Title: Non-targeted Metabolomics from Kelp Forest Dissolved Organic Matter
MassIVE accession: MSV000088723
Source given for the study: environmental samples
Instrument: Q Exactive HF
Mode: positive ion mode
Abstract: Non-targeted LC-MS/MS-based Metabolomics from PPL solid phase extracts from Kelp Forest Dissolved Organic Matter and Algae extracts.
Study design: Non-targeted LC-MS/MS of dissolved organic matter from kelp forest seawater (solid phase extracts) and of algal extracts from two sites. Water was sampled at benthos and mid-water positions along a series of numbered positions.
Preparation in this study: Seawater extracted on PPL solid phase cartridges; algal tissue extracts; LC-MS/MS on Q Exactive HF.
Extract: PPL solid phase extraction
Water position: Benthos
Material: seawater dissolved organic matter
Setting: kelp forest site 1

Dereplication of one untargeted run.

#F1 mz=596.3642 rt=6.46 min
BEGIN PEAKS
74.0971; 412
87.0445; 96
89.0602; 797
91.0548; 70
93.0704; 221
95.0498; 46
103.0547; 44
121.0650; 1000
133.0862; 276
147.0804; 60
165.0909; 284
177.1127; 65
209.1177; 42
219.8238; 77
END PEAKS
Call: The ion is C28H54NO12+. (p = 0.99).
Peak formulas, by exact mass: m/z 209.1177 C12H17O3+; m/z 177.1127 C8H17O4+; m/z 165.0909 C10H13O2+; m/z 147.0804 C10H11O+; m/z 133.0862 C6H13O3+; m/z 121.0650 C8H9O+; m/z 103.0547 C8H7+; m/z 95.0498 C6H7O+; m/z 93.0704 C7H9+; m/z 91.0548 C7H7+; m/z 89.0602 C4H9O2+; m/z 87.0445 C4H7O2+

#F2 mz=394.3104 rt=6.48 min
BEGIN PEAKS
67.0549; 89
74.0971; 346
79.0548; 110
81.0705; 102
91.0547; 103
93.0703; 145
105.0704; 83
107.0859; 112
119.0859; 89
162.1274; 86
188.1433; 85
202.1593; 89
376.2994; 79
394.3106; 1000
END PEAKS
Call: The ion is C27H40NO+. (p = 0.97).
Peak formulas, by exact mass: m/z 394.3106 precursor; m/z 202.1593 C14H20N+; m/z 188.1433 C13H18N+; m/z 162.1274 C11H16N+; m/z 119.0859 C9H11+; m/z 107.0859 C8H11+; m/z 105.0704 C8H9+; m/z 93.0703 C7H9+; m/z 91.0547 C7H7+; m/z 81.0705 C6H9+; m/z 79.0548 C6H7+; m/z 74.0971 C4H12N+; m/z 67.0549 C5H7+

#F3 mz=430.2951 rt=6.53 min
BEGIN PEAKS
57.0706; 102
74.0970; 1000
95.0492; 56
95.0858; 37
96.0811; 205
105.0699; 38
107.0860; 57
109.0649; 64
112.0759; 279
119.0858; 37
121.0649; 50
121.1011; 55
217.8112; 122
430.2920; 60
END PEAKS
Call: The ion is C26H40NO4+. (p = 0.98).
Peak formulas, by exact mass: m/z 430.2920 precursor; m/z 121.1011 C9H13+; m/z 121.0649 C8H9O+; m/z 112.0759 C6H10NO+; m/z 109.0649 C7H9O+; m/z 107.0860 C8H11+; m/z 96.0811 C6H10N+; m/z 95.0492 C6H7O+; m/z 74.0970 C4H12N+; m/z 57.0706 C4H9+

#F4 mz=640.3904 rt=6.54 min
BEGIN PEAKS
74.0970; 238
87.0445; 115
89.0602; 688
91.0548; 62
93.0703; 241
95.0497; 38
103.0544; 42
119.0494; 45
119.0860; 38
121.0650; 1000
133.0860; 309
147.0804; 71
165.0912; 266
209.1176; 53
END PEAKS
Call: The ion is C30H58NO13+. (p = 0.99).
Peak formulas, by exact mass: m/z 209.1176 C12H17O3+; m/z 165.0912 C10H13O2+; m/z 147.0804 C10H11O+; m/z 133.0860 C6H13O3+; m/z 121.0650 C8H9O+; m/z 119.0494 C8H7O+; m/z 103.0544 C8H7+; m/z 93.0703 C7H9+; m/z 91.0548 C7H7+; m/z 89.0602 C4H9O2+; m/z 87.0445 C4H7O2+

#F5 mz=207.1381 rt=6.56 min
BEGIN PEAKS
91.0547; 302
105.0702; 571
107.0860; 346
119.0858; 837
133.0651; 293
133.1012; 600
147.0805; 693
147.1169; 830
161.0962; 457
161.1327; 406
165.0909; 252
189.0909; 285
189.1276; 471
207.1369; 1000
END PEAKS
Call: No confident match or formula.

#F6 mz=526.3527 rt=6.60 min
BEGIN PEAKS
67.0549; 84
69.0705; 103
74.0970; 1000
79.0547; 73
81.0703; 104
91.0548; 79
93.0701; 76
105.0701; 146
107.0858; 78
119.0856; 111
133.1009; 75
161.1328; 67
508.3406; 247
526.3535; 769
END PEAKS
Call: Ion formula probably C32H48NO5+. (p = 0.88).
Peak formulas, by exact mass: m/z 526.3535 precursor; m/z 161.1328 C12H17+; m/z 133.1009 C10H13+; m/z 119.0856 C9H11+; m/z 107.0858 C8H11+; m/z 105.0701 C8H9+; m/z 93.0701 C7H9+; m/z 91.0548 C7H7+; m/z 81.0703 C6H9+; m/z 79.0547 C6H7+; m/z 74.0970 C4H12N+; m/z 69.0705 C5H9+; m/z 67.0549 C5H7+

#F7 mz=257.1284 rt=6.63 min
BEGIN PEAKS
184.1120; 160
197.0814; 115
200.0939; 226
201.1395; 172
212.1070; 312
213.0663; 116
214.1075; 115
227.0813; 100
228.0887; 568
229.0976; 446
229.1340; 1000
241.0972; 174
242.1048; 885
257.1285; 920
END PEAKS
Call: The ion is C15H17N2O2+. (p = 1.00).
Peak formulas, by exact mass: m/z 257.1285 precursor; m/z 242.1048 C14H14N2O2+•; m/z 241.0972 C14H13N2O2+ (loss of CH4); m/z 229.1340 C14H17N2O+ (loss of CO); m/z 229.0976 C13H13N2O2+ (loss of C2H4); m/z 227.0813 C13H11N2O2+ (loss of C2H6); m/z 213.0663 C12H9N2O2+ (loss of C3H8); m/z 212.1070 C14H14NO+ (loss of CH3NO); m/z 201.1395 C13H17N2+ (loss of C2O2); m/z 200.0939 C12H12N2O+•; m/z 184.1120 C13H14N+ (loss of C2H3NO2)

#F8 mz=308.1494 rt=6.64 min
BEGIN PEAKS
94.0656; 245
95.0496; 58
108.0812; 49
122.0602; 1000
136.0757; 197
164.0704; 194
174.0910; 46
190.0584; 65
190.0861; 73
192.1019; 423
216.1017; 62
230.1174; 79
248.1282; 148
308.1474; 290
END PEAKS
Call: The ion is C16H22NO5+. (p = 1.00).
Peak formulas, by exact mass: m/z 308.1474 precursor; m/z 248.1282 C14H18NO3+ (loss of C2H4O2); m/z 230.1174 C14H16NO2+ (loss of C2H6O3); m/z 216.1017 C13H14NO2+ (loss of C3H8O3); m/z 192.1019 C11H14NO2+; m/z 190.0861 C11H12NO2+; m/z 174.0910 C11H12NO+; m/z 164.0704 C9H10NO2+; m/z 136.0757 C8H10NO+; m/z 122.0602 C7H8NO+; m/z 108.0812 C7H10N+; m/z 95.0496 C6H7O+; m/z 94.0656 C6H8N+

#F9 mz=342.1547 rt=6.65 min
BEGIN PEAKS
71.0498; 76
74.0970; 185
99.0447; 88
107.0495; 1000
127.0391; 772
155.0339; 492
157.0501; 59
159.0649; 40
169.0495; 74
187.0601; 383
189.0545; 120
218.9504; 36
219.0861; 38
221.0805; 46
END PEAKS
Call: C16H24NO7+; most likely C16H20O7 as [M+NH4]+. No structure assigned. (p = 0.99).
Peak formulas, by exact mass: m/z 221.0805 C12H13O4+; m/z 187.0601 C8H11O5+; m/z 169.0495 C8H9O4+; m/z 157.0501 C7H9O4+; m/z 155.0339 C7H7O4+; m/z 127.0391 C6H7O3+; m/z 107.0495 C7H7O+; m/z 99.0447 C5H7O2+; m/z 71.0498 C4H7O+

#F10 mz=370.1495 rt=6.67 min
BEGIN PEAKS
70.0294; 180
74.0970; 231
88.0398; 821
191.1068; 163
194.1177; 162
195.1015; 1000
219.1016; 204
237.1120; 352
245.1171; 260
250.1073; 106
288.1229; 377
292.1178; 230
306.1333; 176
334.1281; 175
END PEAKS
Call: Ion formula probably C17H24NO8+. (p = 0.84).
Peak formulas, by exact mass: m/z 306.1333 C16H20NO5+ (loss of CH2O2 + H2O); m/z 292.1178 C15H18NO5+ (loss of C2H6O3); m/z 288.1229 C16H18NO4+ (loss of CH6O4); m/z 250.1073 C13H16NO4+; m/z 245.1171 C15H17O3+; m/z 237.1120 C13H17O4+; m/z 219.1016 C13H15O3+; m/z 195.1015 C11H15O3+; m/z 194.1177 C11H16NO2+; m/z 191.1068 C12H15O2+; m/z 88.0398 C3H6NO2+; m/z 74.0970 C4H12N+; m/z 70.0294 C3H4NO+

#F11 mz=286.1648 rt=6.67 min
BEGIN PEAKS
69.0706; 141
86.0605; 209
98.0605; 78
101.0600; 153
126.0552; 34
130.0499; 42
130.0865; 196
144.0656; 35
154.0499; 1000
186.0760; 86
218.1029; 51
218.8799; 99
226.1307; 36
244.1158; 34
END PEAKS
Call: The ion is C14H24NO5+. (p = 0.97).
Peak formulas, by exact mass: m/z 218.1029 C9H16NO5+ (loss of C5H8); m/z 186.0760 C8H12NO4+; m/z 154.0499 C7H8NO3+; m/z 130.0865 C6H12NO2+; m/z 130.0499 C5H8NO3+; m/z 101.0600 C5H9O2+; m/z 98.0605 C5H8NO+; m/z 86.0605 C4H8NO+; m/z 69.0706 C5H9+

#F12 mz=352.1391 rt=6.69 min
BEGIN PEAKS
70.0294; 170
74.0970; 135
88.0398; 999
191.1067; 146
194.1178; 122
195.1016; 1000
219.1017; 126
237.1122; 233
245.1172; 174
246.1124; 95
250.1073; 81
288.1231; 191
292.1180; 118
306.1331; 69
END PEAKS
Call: The ion is C17H22NO7+. (p = 0.97).
Peak formulas, by exact mass: m/z 292.1180 C15H18NO5+ (loss of C2H4O2); m/z 288.1231 C16H18NO4+ (loss of CH2O2 + H2O); m/z 250.1073 C13H16NO4+; m/z 246.1124 C14H16NO3+; m/z 245.1172 C15H17O3+; m/z 237.1122 C13H17O4+; m/z 219.1017 C13H15O3+; m/z 195.1016 C11H15O3+; m/z 194.1178 C11H16NO2+; m/z 191.1067 C12H15O2+; m/z 88.0398 C3H6NO2+; m/z 74.0970 C4H12N+; m/z 70.0294 C3H4NO+

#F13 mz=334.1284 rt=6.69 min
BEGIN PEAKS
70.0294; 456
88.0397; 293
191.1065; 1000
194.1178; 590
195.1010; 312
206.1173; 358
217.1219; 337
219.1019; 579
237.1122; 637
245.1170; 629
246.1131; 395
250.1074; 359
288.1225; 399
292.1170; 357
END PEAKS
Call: The ion is C17H20NO6+. (p = 0.95).
Peak formulas, by exact mass: m/z 250.1074 C13H16NO4+ (loss of C4H4O2); m/z 246.1131 C14H16NO3+ (loss of C3H4O3); m/z 245.1170 C15H17O3+ (loss of C2H3NO3); m/z 237.1122 C13H17O4+ (loss of C4H3NO2); m/z 219.1019 C13H15O3+; m/z 217.1219 C14H17O2+; m/z 206.1173 C12H16NO2+; m/z 194.1178 C11H16NO2+; m/z 191.1065 C12H15O2+; m/z 88.0397 C3H6NO2+; m/z 70.0294 C3H4NO+

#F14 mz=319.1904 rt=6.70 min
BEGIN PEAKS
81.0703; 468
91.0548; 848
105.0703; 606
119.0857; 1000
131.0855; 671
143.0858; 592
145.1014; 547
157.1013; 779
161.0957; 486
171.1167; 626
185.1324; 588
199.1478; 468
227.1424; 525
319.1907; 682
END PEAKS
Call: The ion is C19H27O4+. (p = 0.99).
Peak formulas, by exact mass: m/z 319.1907 precursor; m/z 199.1478 C15H19+; m/z 185.1324 C14H17+; m/z 171.1167 C13H15+; m/z 161.0957 C11H13O+; m/z 157.1013 C12H13+; m/z 145.1014 C11H13+; m/z 143.0858 C11H11+; m/z 131.0855 C10H11+; m/z 119.0857 C9H11+; m/z 105.0703 C8H9+; m/z 91.0548 C7H7+; m/z 81.0703 C6H9+

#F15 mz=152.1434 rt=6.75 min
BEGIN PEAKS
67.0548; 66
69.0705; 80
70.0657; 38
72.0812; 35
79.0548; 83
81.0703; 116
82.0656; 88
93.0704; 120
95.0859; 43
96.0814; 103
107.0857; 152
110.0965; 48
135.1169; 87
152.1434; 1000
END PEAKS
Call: The ion is C10H18N+. (p = 1.00).
Peak formulas, by exact mass: m/z 152.1434 precursor; m/z 135.1169 C10H15+ (loss of NH3); m/z 110.0965 C7H12N+ (loss of C3H6); m/z 107.0857 C8H11+ (loss of C2H7N); m/z 96.0814 C6H10N+ (loss of C4H8); m/z 95.0859 C7H11+ (loss of C3H7N); m/z 93.0704 C7H9+ (loss of C3H9N); m/z 82.0656 C5H8N+ (loss of C5H10); m/z 81.0703 C6H9+ (loss of C4H9N); m/z 79.0548 C6H7+ (loss of C4H11N); m/z 72.0812 C4H10N+ (loss of C6H8); m/z 70.0657 C4H8N+ (loss of C6H10); m/z 69.0705 C5H9+ (loss of C5H9N); m/z 67.0548 C5H7+ (loss of C5H11N)

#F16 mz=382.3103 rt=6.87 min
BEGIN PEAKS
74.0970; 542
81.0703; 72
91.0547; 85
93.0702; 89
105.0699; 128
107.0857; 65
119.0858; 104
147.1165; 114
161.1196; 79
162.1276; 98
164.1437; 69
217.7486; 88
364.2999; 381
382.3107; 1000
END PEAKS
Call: The ion is C26H40NO+. (p = 0.98).
Peak formulas, by exact mass: m/z 382.3107 precursor; m/z 364.2999 C26H38N+ (loss of H2O); m/z 164.1437 C11H18N+; m/z 162.1276 C11H16N+; m/z 161.1196 C11H15N+•; m/z 147.1165 C11H15+; m/z 119.0858 C9H11+; m/z 107.0857 C8H11+; m/z 105.0699 C8H9+; m/z 93.0702 C7H9+; m/z 91.0547 C7H7+; m/z 81.0703 C6H9+; m/z 74.0970 C4H12N+

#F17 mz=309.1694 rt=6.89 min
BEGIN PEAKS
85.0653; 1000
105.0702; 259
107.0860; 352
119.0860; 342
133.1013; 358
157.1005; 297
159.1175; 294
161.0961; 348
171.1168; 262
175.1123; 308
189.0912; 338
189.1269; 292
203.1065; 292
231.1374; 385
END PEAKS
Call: The ion is C17H25O5+. (p = 1.00).
Peak formulas, by exact mass: m/z 203.1065 C13H15O2+; m/z 189.1269 C13H17O+; m/z 189.0912 C12H13O2+; m/z 175.1123 C12H15O+; m/z 171.1168 C13H15+; m/z 161.0961 C11H13O+; m/z 159.1175 C12H15+; m/z 133.1013 C10H13+; m/z 119.0860 C9H11+; m/z 107.0860 C8H11+; m/z 105.0702 C8H9+; m/z 85.0653 C5H9O+

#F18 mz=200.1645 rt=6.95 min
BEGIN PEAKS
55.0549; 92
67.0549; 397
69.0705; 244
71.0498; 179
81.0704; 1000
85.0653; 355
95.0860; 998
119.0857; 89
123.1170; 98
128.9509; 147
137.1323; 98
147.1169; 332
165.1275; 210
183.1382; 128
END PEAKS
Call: The ion is C11H22NO2+. (p = 0.96).
Peak formulas, by exact mass: m/z 183.1382 C11H19O2+ (loss of NH3); m/z 165.1275 C11H17O+ (loss of H2O + NH3); m/z 147.1169 C11H15+ (loss of 2 H2O + NH3); m/z 137.1323 C10H17+ (loss of CH5NO2); m/z 123.1170 C9H15+ (loss of C2H7NO2); m/z 119.0857 C9H11+ (loss of C2H11NO2); m/z 95.0860 C7H11+; m/z 85.0653 C5H9O+; m/z 81.0704 C6H9+; m/z 71.0498 C4H7O+; m/z 69.0705 C5H9+; m/z 67.0549 C5H7+; m/z 55.0549 C4H7+

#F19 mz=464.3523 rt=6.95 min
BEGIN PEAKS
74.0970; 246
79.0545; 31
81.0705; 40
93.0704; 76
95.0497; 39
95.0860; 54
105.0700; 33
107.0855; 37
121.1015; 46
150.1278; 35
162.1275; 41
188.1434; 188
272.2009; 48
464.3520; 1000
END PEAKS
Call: Ion formula probably C31H46NO2+. (p = 0.61).
Peak formulas, by exact mass: m/z 464.3520 precursor; m/z 272.2009 C18H26NO+; m/z 188.1434 C13H18N+; m/z 162.1275 C11H16N+; m/z 150.1278 C10H16N+; m/z 121.1015 C9H13+; m/z 107.0855 C8H11+; m/z 105.0700 C8H9+; m/z 95.0860 C7H11+; m/z 95.0497 C6H7O+; m/z 93.0704 C7H9+; m/z 81.0705 C6H9+; m/z 79.0545 C6H7+; m/z 74.0970 C4H12N+

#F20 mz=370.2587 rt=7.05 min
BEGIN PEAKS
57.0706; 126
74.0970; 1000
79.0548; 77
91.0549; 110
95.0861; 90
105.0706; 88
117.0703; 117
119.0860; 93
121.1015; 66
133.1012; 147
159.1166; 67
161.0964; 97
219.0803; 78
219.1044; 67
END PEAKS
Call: The ion is C20H36NO5+. (p = 1.00).
Peak formulas, by exact mass: m/z 161.0964 C11H13O+; m/z 159.1166 C12H15+; m/z 133.1012 C10H13+; m/z 121.1015 C9H13+; m/z 119.0860 C9H11+; m/z 117.0703 C9H9+; m/z 105.0706 C8H9+; m/z 95.0861 C7H11+; m/z 91.0549 C7H7+; m/z 79.0548 C6H7+; m/z 57.0706 C4H9+
